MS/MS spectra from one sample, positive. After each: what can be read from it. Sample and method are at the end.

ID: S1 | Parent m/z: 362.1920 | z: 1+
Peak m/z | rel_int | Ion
362.1957 | 999 | precursor
345.1651 | 127 | 
330.1671 | 181 | C14H24N3O6+
327.1073 | 94 | 
327.0705 | 102 | 
312.1562 | 126 | C14H22N3O5+
309.0970 | 113 | 
304.1400 | 97 | C13H22NO7+
303.1552 | 100 | 
235.1097 | 193 | 
194.0812 | 176 | C10H12NO3+
142.0866 | 94 | C7H12NO2+
134.0603 | 201 | C8H8NO+
110.0605 | 102 | C6H8NO+
//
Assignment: Composition C15H28N3O7+; not identified further. It comes off at 56 s.

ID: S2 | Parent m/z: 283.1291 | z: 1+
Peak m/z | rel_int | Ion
283.1303 | 999 | precursor
266.1015 | 262 | 
265.1573 | 87 | 
265.1189 | 394 | C13H17N2O4+
251.1033 | 87 | C12H15N2O4+
248.0918 | 86 | C13H14NO4+
247.1084 | 77 | C13H15N2O3+
238.1078 | 125 | C12H16NO4+
237.1256 | 158 | 
220.0975 | 106 | C12H14NO3+
176.1073 | 76 | C11H14NO+
149.0964 | 110 | C10H13O+
124.0761 | 83 | C7H10NO+
107.0860 | 91 | C8H11+
//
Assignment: Composition C13H19N2O5+; not identified further. It comes off at 111 s.

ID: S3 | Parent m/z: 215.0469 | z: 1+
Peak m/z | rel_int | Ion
215.0471 | 579 | precursor
205.0264 | 113 | 
197.0361 | 52 | C9H10O3P+
187.0157 | 890 | C7H8O4P+
183.1018 | 43 | 
175.0157 | 999 | C6H8O4P+
135.0810 | 44 | C9H11O+
117.0703 | 171 | C9H9+
115.0546 | 177 | C9H7+
107.0496 | 107 | C7H7O+
99.0446 | 70 | 
98.9848 | 93 | H4O4P+
95.0498 | 82 | C6H7O+
91.0549 | 61 | C7H7+
//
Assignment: Composition C9H12O4P+; not identified further. It comes off at 441 s.

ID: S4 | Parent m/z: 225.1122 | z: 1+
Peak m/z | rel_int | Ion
165.0911 | 999 | C10H13O2+
137.0962 | 205 | C9H13O+
109.1016 | 252 | C8H13+
//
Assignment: C12H17O4+; most likely C12H16O4 as [M+H]+. No structure assigned. It comes off at 543 s.
Chance of each structure for C12H16O4 [M+H]+: COC(=O)C12CCC(C)(C(=O)C1=O)C2(C)C: 0.13; CC(=O)OC1CC2C(=O)C(=O)C1(C)C2(C)C: 0.13; methyl 5-methyl-2,6-dioxobicyclo[3.3.1]nonane-1-carboxylate, COC(=O)C12CCC(=O)C(C)(CCC1=O)C2: 0.12; C=C(C)C1(C(=O)OC)CCC(=O)C(C)C1=O: 0.09; something else: 0.53

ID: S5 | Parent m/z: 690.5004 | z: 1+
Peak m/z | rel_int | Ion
549.4851 | 58 | 
259.2279 | 46 | C15H31O3+
258.2797 | 85 | C16H36NO+
215.2011 | 56 | C13H27O2+
184.0739 | 61 | 
177.1124 | 153 | C8H17O4+
133.0861 | 560 | C6H13O3+
131.0707 | 48 | C6H11O3+
121.1011 | 36 | 
117.0914 | 88 | C6H13O2+
107.0861 | 37 | 
89.0603 | 999 | C4H9O2+
87.0447 | 135 | C4H7O2+
85.1019 | 205 | C6H13+
//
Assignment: Composition C33H72NO13+; not identified further. Likely class: Organooxygen compounds. It comes off at 598 s.

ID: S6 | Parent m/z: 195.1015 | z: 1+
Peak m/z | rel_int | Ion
167.0705 | 122 | C9H11O3+
163.0753 | 258 | C10H11O2+
135.1166 | 101 | 
135.0806 | 370 | C9H11O+
131.0493 | 93 | C9H7O+
125.0963 | 95 | C8H13O+
121.1013 | 163 | C9H13+
111.0810 | 174 | C7H11O+
107.0858 | 159 | C8H11+
105.0703 | 242 | C8H9+
103.0547 | 999 | C8H7+
95.0497 | 200 | C6H7O+
93.0703 | 97 | C7H9+
91.0547 | 99 | C7H7+
//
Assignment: Composition C11H15O3+; not identified further. It comes off at 608 s.

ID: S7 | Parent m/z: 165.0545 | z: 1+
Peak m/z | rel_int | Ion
165.0547 | 999 | precursor
148.0871 | 47 | 
147.0448 | 31 | C9H7O2+
137.0598 | 114 | C8H9O2+
124.0874 | 32 | 
123.0443 | 270 | C7H7O2+
119.0858 | 20 | 
119.0495 | 43 | C8H7O+
109.1014 | 28 | 
107.0608 | 49 | 
95.0861 | 12 | 
95.0498 | 40 | C6H7O+
91.0547 | 45 | C7H7+
83.0610 | 31 | 
//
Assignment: Composition C9H9O3+; not identified further. It comes off at 621 s.

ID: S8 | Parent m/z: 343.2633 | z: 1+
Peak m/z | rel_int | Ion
343.2632 | 707 | precursor
311.1640 | 97 | 
293.2475 | 31 | 
287.2002 | 43 | 
283.1702 | 36 | 
241.1223 | 56 | 
231.1380 | 999 | C15H19O2+
175.0755 | 64 | C11H11O2+
163.0754 | 101 | C10H11O2+
137.0962 | 37 | 
129.0551 | 46 | 
105.0340 | 85 | C7H5O+
95.0860 | 47 | C7H11+
81.0706 | 34 | 
//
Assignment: Composition C23H35O2+; not identified further. It comes off at 628 s.

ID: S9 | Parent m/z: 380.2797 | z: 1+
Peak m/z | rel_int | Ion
363.3106 | 317 | 
303.1954 | 112 | 
266.2200 | 93 | 
251.1271 | 263 | 
233.1176 | 116 | 
195.1228 | 723 | 
177.1123 | 99 | 
151.0966 | 117 | C6H15O4+
149.0235 | 109 | C8H5O3+
133.0860 | 458 | 
107.0707 | 110 | C4H11O3+
99.0809 | 87 | C6H11O+
89.0603 | 999 | 
85.1018 | 277 | C6H13+
//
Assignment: Composition C22H38NO4+; not identified further. It comes off at 642 s.
Chance of each structure for C22H34O4 [M+NH4]+: Linearol, C=C1CC23CC1CCC2C1(C)CCC(O)C(C)(COC(C)=O)C1CC3O: 0.09; Annosquamosin A (terpene), CC(=O)OCC1(O)CC23CCC4C(C)(C=O)CCCC4(C)C2CCC1C3: 0.06; something else: 0.85

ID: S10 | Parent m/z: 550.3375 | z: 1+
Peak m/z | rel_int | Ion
293.1751 | 332 | C17H25O4+
265.1801 | 221 | C16H25O3+
237.1125 | 726 | C13H17O4+
209.1169 | 580 | 
181.1222 | 999 | C11H17O2+
177.0921 | 223 | C11H13O2+
165.0918 | 247 | C10H13O2+
161.0961 | 269 | C11H13O+
121.1013 | 510 | C9H13+
121.0649 | 219 | C8H9O+
109.1016 | 233 | C8H13+
107.0859 | 275 | C8H11+
95.0863 | 248 | C7H11+
81.0705 | 261 | C6H9+
//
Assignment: C30H48NO8+; most likely C30H44O8 as [M+NH4]+. No structure assigned. It comes off at 648 s.

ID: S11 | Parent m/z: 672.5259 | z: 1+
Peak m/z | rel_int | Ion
459.2802 | 116 | 
177.1123 | 192 | C8H17O4+
133.0861 | 682 | C6H13O3+
131.0704 | 32 | 
89.0603 | 999 | C4H9O2+
87.0447 | 82 | C4H7O2+
//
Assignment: C34H74NO11+; most likely C34H70O11 as [M+NH4]+. No structure assigned. It comes off at 668 s.
Chance of each structure for C34H70O11 [M+NH4]+: CCCCCCCCCCCCCCOCCOCCOCCOCCOCCOCCOCCOCCOCCOCCO: 0.28; CCCCCCCCCCCCC(C)OCCOCCOCCOCCOCCOCCOCCOCCOCCOCCO (in silico): 0.05; something else: 0.67

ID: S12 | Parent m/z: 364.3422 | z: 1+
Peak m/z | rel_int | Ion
347.3155 | 169 | 
167.0341 | 38 | 
151.0967 | 699 | C6H15O4+
150.0269 | 545 | 
149.0236 | 990 | 
133.0862 | 290 | 
107.0706 | 43 | C4H11O3+
99.1174 | 38 | 
89.0604 | 999 | 
85.1019 | 157 | C6H13+
//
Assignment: C20H46NO4+; most likely C20H42O4 as [M+NH4]+. No structure assigned. Likely class: Organooxygen compounds. It comes off at 679 s.
Chance of each structure for C20H42O4 [M+NH4]+: 2-[2-(2-tetradecoxyethoxy)ethoxy]ethanol, CCCCCCCCCCCCCCOCCOCCOCCO: 0.30; something else: 0.70

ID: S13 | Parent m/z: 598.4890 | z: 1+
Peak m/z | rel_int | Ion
529.3379 | 76 | 
486.1728 | 69 | 
455.1997 | 66 | 
419.3032 | 72 | 
330.0787 | 71 | 
317.1643 | 67 | 
261.2563 | 65 | 
177.1126 | 226 | 
177.0645 | 72 | 
133.0861 | 541 | 
89.0603 | 999 | 
85.1018 | 214 | C6H13+
79.1089 | 50 | 
//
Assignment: C31H68NO9+; most likely C31H64O9 as [M+NH4]+. No structure assigned. Likely class: Organooxygen compounds. It comes off at 690 s.
Chance of each structure for C31H64O9 [M+NH4]+: CCCCCCCCCCCCCCCOCCOCCOCCOCCOCCOCCOCCOCCO: 0.48; CC(C)CCCC(C)CCCC(C)CCOCCOCCOCCOCCOCCOCCOCCOCCO: 0.05; CCCCCCCCCCCCCOCC(C)OCC(C)OCCOCCOCCOCCOCCOCCO: 0.03; something else: 0.44

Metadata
Source given for the study: environmental samples
Instrument: Q Exactive
Preparation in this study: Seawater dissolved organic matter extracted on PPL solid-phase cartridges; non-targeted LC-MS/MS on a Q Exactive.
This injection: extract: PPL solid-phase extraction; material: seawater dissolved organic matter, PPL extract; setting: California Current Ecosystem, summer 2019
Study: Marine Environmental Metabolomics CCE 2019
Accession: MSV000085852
